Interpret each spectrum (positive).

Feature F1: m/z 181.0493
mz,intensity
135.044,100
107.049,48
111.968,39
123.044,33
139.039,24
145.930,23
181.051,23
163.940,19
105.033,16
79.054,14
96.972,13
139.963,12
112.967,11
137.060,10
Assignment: C9H9O4+; most likely C9H8O4 as [M+H]+. No structure assigned. Retention time: 6.6 min.
Assigned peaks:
- 181.051 C9H9O4+ (precursor)
- 139.039 C7H7O3+ loss of C2H2O
- 137.060 C8H9O2+ loss of CO2
- 135.044 C8H7O2+ loss of CH2O2
- 123.044 C7H7O2+ loss of C2H2O2
- 107.049 C7H7O+ loss of C2H2O3
- 105.033 C7H5O+ loss of C2H4O3
- 79.054 C6H7+

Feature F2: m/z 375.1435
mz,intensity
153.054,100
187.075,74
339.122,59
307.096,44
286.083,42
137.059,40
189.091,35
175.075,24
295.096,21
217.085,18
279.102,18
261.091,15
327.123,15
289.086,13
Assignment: C20H23O7+; most likely C20H22O7 as [M+H]+. No structure assigned. Retention time: 6.4 min.
Assigned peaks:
- 339.122 C20H19O5+ loss of 2 H2O
- 327.123 C19H19O5+ loss of CH4O2
- 307.096 C19H15O4+ loss of CH8O3
- 295.096 C18H15O4+ loss of C2H8O3
- 289.086 C19H13O3+ loss of CH10O4
- 279.102 C18H15O3+ loss of C2H8O4
- 261.091 C18H13O2+
- 217.085 C13H13O3+
- 189.091 C12H13O2+
- 187.075 C12H11O2+
- 175.075 C11H11O2+
- 153.054 C8H9O3+
- 137.059 C8H9O2+

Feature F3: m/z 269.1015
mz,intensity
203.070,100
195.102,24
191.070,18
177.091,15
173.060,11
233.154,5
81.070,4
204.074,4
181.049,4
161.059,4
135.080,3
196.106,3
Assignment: C13H17O6+; most likely C13H16O6 as [M+H]+. No structure assigned. Retention time: 6.8 min.
Assigned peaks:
- 203.070 C12H11O3+ loss of CH6O3
- 195.102 C11H15O3+ loss of C2H2O3
- 191.070 C11H11O3+ loss of C2H6O3
- 177.091 C11H13O2+ loss of C2H4O4
- 173.060 C11H9O2+ loss of C2H8O4
- 81.070 C6H9+

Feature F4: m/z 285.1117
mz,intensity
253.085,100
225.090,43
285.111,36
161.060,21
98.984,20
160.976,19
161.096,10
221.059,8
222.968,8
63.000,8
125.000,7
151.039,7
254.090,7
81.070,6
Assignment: Ion formula C17H17O4+; adduct and structure open. Retention time: 6.0 min.
Assigned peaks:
- 285.111 C17H17O4+ (precursor)
- 253.085 C16H13O3+ loss of CH4O
- 225.090 C15H13O2+ loss of C2H4O2
- 221.059 C15H9O2+ loss of C2H8O2
- 161.096 C11H13O+
- 161.060 C10H9O2+
- 151.039 C8H7O3+
- 81.070 C6H9+

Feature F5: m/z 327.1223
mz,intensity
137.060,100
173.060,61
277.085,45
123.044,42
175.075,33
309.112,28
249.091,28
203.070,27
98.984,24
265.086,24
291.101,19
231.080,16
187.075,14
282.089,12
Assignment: Ion formula C19H19O5+; adduct and structure open. Retention time: 6.0 min.
Assigned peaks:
- 309.112 C19H17O4+ loss of H2O
- 291.101 C19H15O3+ loss of 2 H2O
- 277.085 C18H13O3+ loss of CH6O2
- 265.086 C17H13O3+ loss of C2H6O2
- 249.091 C17H13O2+ loss of C2H6O3
- 231.080 C17H11O+ loss of C2H8O4
- 203.070 C12H11O3+
- 187.075 C12H11O2+
- 175.075 C11H11O2+
- 173.060 C11H9O2+
- 137.060 C8H9O2+
- 123.044 C7H7O2+

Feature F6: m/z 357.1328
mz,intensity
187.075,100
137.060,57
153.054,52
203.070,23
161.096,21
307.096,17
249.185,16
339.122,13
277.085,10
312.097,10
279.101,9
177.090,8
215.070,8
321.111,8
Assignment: Ion formula C20H21O6+; adduct and structure open. Retention time: 6.9 min.
Assigned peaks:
- 339.122 C20H19O5+ loss of H2O
- 321.111 C20H17O4+ loss of 2 H2O
- 307.096 C19H15O4+ loss of CH6O2
- 279.101 C18H15O3+ loss of C2H6O3
- 277.085 C18H13O3+ loss of C2H8O3
- 215.070 C13H11O3+
- 203.070 C12H11O3+
- 187.075 C12H11O2+
- 177.090 C11H13O2+
- 161.096 C11H13O+
- 153.054 C8H9O3+
- 137.060 C8H9O2+

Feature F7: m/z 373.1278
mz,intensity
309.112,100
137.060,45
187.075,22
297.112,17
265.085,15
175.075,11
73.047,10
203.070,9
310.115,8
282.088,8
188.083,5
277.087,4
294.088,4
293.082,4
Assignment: C20H21O7+; most likely C20H20O7 as [M+H]+. No structure assigned. Retention time: 7.0 min.
Assigned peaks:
- 309.112 C19H17O4+ loss of CH2O2 + H2O
- 297.112 C18H17O4+ loss of C2H4O3
- 293.082 C18H13O4+ loss of C2H8O3
- 277.087 C18H13O3+ loss of C2H8O4
- 265.085 C17H13O3+
- 203.070 C12H11O3+
- 187.075 C12H11O2+
- 175.075 C11H11O2+
- 137.060 C8H9O2+

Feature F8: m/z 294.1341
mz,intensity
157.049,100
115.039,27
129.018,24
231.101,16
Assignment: Ion formula C15H20NO5+; adduct and structure open. Retention time: 5.6 min.
Assigned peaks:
- 231.101 C14H15O3+ loss of CH5NO2
- 157.049 C7H9O4+
- 129.018 C5H5O4+
- 115.039 C5H7O3+

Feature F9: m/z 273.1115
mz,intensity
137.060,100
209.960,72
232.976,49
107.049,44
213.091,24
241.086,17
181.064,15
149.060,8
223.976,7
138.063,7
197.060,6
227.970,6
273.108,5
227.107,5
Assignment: Ion formula C16H17O4+; adduct and structure open. Retention time: 5.6 min.
Assigned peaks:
- 241.086 C15H13O3+ loss of CH4O
- 227.107 C15H15O2+ loss of CH2O2
- 213.091 C14H13O2+ loss of C2H4O2
- 197.060 C13H9O2+ loss of C3H8O2
- 181.064 C13H9O+ loss of C3H8O3
- 149.060 C9H9O2+
- 137.060 C8H9O2+
- 107.049 C7H7O+

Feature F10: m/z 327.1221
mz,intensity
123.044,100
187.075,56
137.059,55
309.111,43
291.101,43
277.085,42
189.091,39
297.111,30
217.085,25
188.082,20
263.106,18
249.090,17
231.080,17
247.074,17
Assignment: Ion formula C19H19O5+; adduct and structure open. Retention time: 7.1 min.
Assigned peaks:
- 309.111 C19H17O4+ loss of H2O
- 297.111 C18H17O4+ loss of CH2O
- 291.101 C19H15O3+ loss of 2 H2O
- 277.085 C18H13O3+ loss of CH6O2
- 263.106 C18H15O2+ loss of CH2O2 + H2O
- 249.090 C17H13O2+ loss of C2H6O3
- 247.074 C17H11O2+ loss of C2H8O3
- 231.080 C17H11O+ loss of C2H8O4
- 217.085 C13H13O3+
- 189.091 C12H13O2+
- 187.075 C12H11O2+
- 137.059 C8H9O2+
- 123.044 C7H7O2+

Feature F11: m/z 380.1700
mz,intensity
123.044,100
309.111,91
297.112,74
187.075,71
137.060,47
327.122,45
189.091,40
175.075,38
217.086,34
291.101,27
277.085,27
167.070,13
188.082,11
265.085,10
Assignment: C19H26NO7+; most likely C19H22O7 as [M+NH4]+. No structure assigned. Retention time: 7.1 min.
Assigned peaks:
- 327.122 C19H19O5+ loss of 2 H2O + NH3
- 309.111 C19H17O4+ loss of H9NO3
- 297.112 C18H17O4+ loss of CH9NO3
- 291.101 C19H15O3+ loss of H11NO4
- 277.085 C18H13O3+
- 265.085 C17H13O3+
- 217.086 C13H13O3+
- 189.091 C12H13O2+
- 187.075 C12H11O2+
- 175.075 C11H11O2+
- 167.070 C9H11O3+
- 137.060 C8H9O2+
- 123.044 C7H7O2+

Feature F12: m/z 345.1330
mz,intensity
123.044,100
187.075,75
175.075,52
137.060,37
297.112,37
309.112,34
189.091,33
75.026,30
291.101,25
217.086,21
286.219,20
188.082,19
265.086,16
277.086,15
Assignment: C19H21O6+; most likely C19H20O6 as [M+H]+. No structure assigned. Retention time: 7.0 min.
Possible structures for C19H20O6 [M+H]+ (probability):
- COc1cc(C2OCC3C(c4ccc(O)c(O)c4)OCC23)ccc1O: 0.11
- something else: 0.89
Assigned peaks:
- 309.112 C19H17O4+ loss of 2 H2O
- 297.112 C18H17O4+ loss of CH4O2
- 291.101 C19H15O3+ loss of 3 H2O
- 277.086 C18H13O3+ loss of CH8O3
- 265.086 C17H13O3+ loss of C2H8O3
- 217.086 C13H13O3+
- 189.091 C12H13O2+
- 187.075 C12H11O2+
- 175.075 C11H11O2+
- 137.060 C8H9O2+
- 123.044 C7H7O2+

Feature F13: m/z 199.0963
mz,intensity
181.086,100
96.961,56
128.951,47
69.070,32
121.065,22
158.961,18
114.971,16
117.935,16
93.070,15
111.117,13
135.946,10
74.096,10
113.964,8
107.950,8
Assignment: C10H15O4+; most likely C10H14O4 as [M+H]+. No structure assigned. Retention time: 6.1 min.
Assigned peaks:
- 181.086 C10H13O3+ loss of H2O
- 121.065 C8H9O+ loss of C2H6O3
- 111.117 C8H15+ loss of C2O4
- 93.070 C7H9+
- 69.070 C5H9+

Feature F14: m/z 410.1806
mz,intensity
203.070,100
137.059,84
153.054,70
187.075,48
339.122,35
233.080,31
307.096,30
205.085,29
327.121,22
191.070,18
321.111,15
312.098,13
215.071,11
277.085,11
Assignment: C20H28NO8+; most likely C20H24O8 as [M+NH4]+. No structure assigned. Class: Furanoid lignans. Retention time: 6.8 min.
Assigned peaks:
- 339.122 C20H19O5+ loss of H9NO3
- 327.121 C19H19O5+ loss of CH9NO3
- 321.111 C20H17O4+ loss of H11NO4
- 307.096 C19H15O4+
- 277.085 C18H13O3+
- 233.080 C13H13O4+
- 215.071 C13H11O3+
- 205.085 C12H13O3+
- 203.070 C12H11O3+
- 191.070 C11H11O3+
- 187.075 C12H11O2+
- 153.054 C8H9O3+
- 137.059 C8H9O2+

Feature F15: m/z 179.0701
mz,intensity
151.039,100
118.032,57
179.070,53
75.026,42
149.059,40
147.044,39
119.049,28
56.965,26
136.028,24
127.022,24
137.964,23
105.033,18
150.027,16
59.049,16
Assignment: C10H11O3+; most likely C10H10O3 as [M+H]+. No structure assigned. Retention time: 7.0 min.
Assigned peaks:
- 179.070 C10H11O3+ (precursor)
- 151.039 C8H7O3+ loss of C2H4
- 149.059 C9H9O2+ loss of CH2O
- 147.044 C9H7O2+ loss of CH4O
- 119.049 C8H7O+ loss of C2H4O2
- 105.033 C7H5O+ loss of C3H6O2
- 59.049 C3H7O+

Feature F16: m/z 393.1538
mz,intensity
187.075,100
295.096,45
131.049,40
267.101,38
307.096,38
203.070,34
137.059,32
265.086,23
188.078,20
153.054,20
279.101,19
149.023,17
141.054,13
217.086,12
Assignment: C20H25O8+; most likely C20H24O8 as [M+H]+. No structure assigned. Retention time: 7.0 min.
Assigned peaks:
- 307.096 C19H15O4+ loss of CH10O4
- 295.096 C18H15O4+ loss of C2H10O4
- 279.101 C18H15O3+
- 267.101 C17H15O3+
- 265.086 C17H13O3+
- 217.086 C13H13O3+
- 203.070 C12H11O3+
- 187.075 C12H11O2+
- 153.054 C8H9O3+
- 149.023 C8H5O3+
- 141.054 C7H9O3+
- 137.059 C8H9O2+
- 131.049 C9H7O+

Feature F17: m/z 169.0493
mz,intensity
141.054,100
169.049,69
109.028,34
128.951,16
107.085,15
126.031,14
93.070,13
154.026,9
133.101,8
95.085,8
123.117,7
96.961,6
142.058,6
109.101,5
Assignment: C8H9O4+; most likely C8H8O4 as [M+H]+. No structure assigned. Retention time: 4.9 min.
Possible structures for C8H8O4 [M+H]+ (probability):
- 2,6-Dimethoxyquinone, COC1=CC(=O)C=C(OC)C1=O: 0.16
- 2,5-Dimethoxy-1,4-benzoquinone, COC1=CC(=O)C(OC)=CC1=O: 0.10
- 4,5-dimethoxycyclohexa-3,5-diene-1,2-dione, COC1=CC(=O)C(=O)C=C1OC: 0.04
- 3,5-dimethoxycyclohexa-3,5-diene-1,2-dione, COC1=CC(=O)C(=O)C(OC)=C1: 0.04
- something else: 0.66
Assigned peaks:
- 169.049 C8H9O4+ (precursor)
- 141.054 C7H9O3+ loss of CO
- 109.028 C6H5O2+ loss of C2H4O2

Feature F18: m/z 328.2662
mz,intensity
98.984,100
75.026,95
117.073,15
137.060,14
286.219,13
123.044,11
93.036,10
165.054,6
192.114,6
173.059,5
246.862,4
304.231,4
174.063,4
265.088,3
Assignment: No confident match or formula. Retention time: 6.4 min.

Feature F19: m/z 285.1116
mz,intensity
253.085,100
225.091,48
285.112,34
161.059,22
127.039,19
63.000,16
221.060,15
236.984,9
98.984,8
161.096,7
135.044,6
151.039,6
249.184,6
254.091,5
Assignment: Ion formula C17H17O4+; adduct and structure open. Retention time: 5.6 min.
Assigned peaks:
- 285.112 C17H17O4+ (precursor)
- 253.085 C16H13O3+ loss of CH4O
- 225.091 C15H13O2+ loss of C2H4O2
- 221.060 C15H9O2+ loss of C2H8O2
- 161.096 C11H13O+
- 161.059 C10H9O2+
- 151.039 C8H7O3+
- 135.044 C8H7O2+
- 127.039 C6H7O3+

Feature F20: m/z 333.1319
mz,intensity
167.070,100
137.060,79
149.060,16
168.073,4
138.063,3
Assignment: Ion formula C18H21O6+; adduct and structure open. Retention time: 5.0 min.
Assigned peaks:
- 167.070 C9H11O3+
- 149.060 C9H9O2+
- 137.060 C8H9O2+

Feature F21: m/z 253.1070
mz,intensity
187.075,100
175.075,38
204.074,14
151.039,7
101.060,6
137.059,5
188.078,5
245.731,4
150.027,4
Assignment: C13H17O5+; most likely C13H16O5 as [M+H]+. No structure assigned. Retention time: 6.9 min.
Assigned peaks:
- 187.075 C12H11O2+ loss of CH6O3
- 175.075 C11H11O2+ loss of C2H6O3
- 151.039 C8H7O3+
- 137.059 C8H9O2+
- 101.060 C5H9O2+

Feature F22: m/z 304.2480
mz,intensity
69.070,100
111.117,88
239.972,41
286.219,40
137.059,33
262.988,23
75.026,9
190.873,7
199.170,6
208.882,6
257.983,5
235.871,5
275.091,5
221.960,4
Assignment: C16H34NO4+; most likely C16H30O4 as [M+NH4]+. No structure assigned. Retention time: 6.5 min.
Possible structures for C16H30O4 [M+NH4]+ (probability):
- 2,2,4-Trimethyl-1,3-pentadienol diisobutyrate, CC(C)C(=O)OCC(C)(C)C(OC(=O)C(C)C)C(C)C: 0.21
- (3-butanoyloxy-2,2,4-trimethylpentyl) butanoate, CCCC(=O)OCC(C)(C)C(OC(=O)CCC)C(C)C: 0.05
- 2,4,4-trimethylpentane-1,3-diyl bis(2-methylpropanoate), CC(C)C(=O)OCC(C)C(OC(=O)C(C)C)C(C)(C)C: 0.04
- something else: 0.70
Assigned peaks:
- 199.170 C12H23O2+
- 137.059 C8H9O2+
- 111.117 C8H15+
- 69.070 C5H9+

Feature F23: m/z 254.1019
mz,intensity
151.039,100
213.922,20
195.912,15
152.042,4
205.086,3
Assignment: Ion formula C12H16NO5+; adduct and structure open. Retention time: 6.2 min.
Assigned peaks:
- 151.039 C8H7O3+

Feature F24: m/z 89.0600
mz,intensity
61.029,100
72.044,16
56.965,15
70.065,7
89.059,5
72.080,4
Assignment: Ion formula C4H9O2+; adduct and structure open. Possibly formed in the source. Retention time: 7.1 min.
Assigned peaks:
- 89.059 C4H9O2+ (precursor)
- 61.029 C2H5O2+ loss of C2H4

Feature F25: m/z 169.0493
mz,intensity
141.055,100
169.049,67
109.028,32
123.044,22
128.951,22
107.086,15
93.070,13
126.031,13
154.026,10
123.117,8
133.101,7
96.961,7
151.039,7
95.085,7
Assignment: C8H9O4+; most likely C8H8O4 as [M+H]+. No structure assigned. Retention time: 5.3 min.
Possible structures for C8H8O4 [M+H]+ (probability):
- 2,6-Dimethoxyquinone, COC1=CC(=O)C=C(OC)C1=O: 0.16
- 2,5-Dimethoxy-1,4-benzoquinone, COC1=CC(=O)C(OC)=CC1=O: 0.10
- 4,5-dimethoxycyclohexa-3,5-diene-1,2-dione, COC1=CC(=O)C(=O)C=C1OC: 0.04
- 3,5-dimethoxycyclohexa-3,5-diene-1,2-dione, COC1=CC(=O)C(=O)C(OC)=C1: 0.04
- something else: 0.66
Assigned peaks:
- 169.049 C8H9O4+ (precursor)
- 151.039 C8H7O3+ loss of H2O
- 141.055 C7H9O3+ loss of CO
- 123.044 C7H7O2+ loss of CH2O2
- 109.028 C6H5O2+ loss of C2H4O2

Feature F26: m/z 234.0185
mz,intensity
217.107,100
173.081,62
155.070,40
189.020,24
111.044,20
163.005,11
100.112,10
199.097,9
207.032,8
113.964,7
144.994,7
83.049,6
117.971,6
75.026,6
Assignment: Unassigned. Retention time: 6.3 min.

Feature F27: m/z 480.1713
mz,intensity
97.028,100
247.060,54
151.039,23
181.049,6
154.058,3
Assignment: C19H30NO13+; most likely C19H26O13 as [M+NH4]+. No structure assigned. Retention time: 6.3 min.
Possible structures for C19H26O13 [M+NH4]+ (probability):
- COc1cc(C(=O)OCC2(O)COC(OCC3OC(O)C(O)C(O)C3O)C2O)ccc1O: 0.12
- something else: 0.88
Assigned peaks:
- 247.060 C13H11O5+
- 181.049 C9H9O4+
- 151.039 C8H7O3+
- 97.028 C5H5O2+

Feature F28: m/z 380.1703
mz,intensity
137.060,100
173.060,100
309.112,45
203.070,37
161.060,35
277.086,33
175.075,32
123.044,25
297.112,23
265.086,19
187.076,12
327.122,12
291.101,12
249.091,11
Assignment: C19H26NO7+; most likely C19H22O7 as [M+NH4]+. No structure assigned. Retention time: 6.0 min.
Assigned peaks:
- 327.122 C19H19O5+ loss of 2 H2O + NH3
- 309.112 C19H17O4+ loss of H9NO3
- 297.112 C18H17O4+ loss of CH9NO3
- 291.101 C19H15O3+ loss of H11NO4
- 277.086 C18H13O3+
- 265.086 C17H13O3+
- 249.091 C17H13O2+
- 203.070 C12H11O3+
- 187.076 C12H11O2+
- 175.075 C11H11O2+
- 173.060 C11H9O2+
- 161.060 C10H9O2+
- 137.060 C8H9O2+
- 123.044 C7H7O2+

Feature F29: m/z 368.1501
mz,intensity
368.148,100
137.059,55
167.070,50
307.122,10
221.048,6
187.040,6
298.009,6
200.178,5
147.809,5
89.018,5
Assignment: Ion formula C21H22NO5+; adduct and structure open. This ion alone may not settle the call. Retention time: 6.2 min.
Assigned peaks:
- 368.148 C21H22NO5+ (precursor)
- 187.040 C11H7O3+
- 167.070 C9H11O3+
- 137.059 C8H9O2+

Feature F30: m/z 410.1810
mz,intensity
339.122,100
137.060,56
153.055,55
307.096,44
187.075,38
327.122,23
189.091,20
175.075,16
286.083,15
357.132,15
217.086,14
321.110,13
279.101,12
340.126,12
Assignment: C20H28NO8+; most likely C20H24O8 as [M+NH4]+. No structure assigned. Retention time: 6.3 min.
Assigned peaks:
- 357.132 C20H21O6+ loss of 2 H2O + NH3
- 339.122 C20H19O5+ loss of H9NO3
- 327.122 C19H19O5+ loss of CH9NO3
- 321.110 C20H17O4+ loss of H11NO4
- 307.096 C19H15O4+
- 279.101 C18H15O3+
- 217.086 C13H13O3+
- 189.091 C12H13O2+
- 187.075 C12H11O2+
- 175.075 C11H11O2+
- 153.055 C8H9O3+
- 137.060 C8H9O2+

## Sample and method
Listed for the study as a whole: Bacteria, Fungi
Mass spectrometer: Q Exactive Plus
Sample metadata: extract: 50% methanol soak; material: wood shavings extract; method: reverse phase LC-MS/MS, Q Exactive Plus
Data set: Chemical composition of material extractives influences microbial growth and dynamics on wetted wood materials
Tags: metabolomics, built environment, wood
Repository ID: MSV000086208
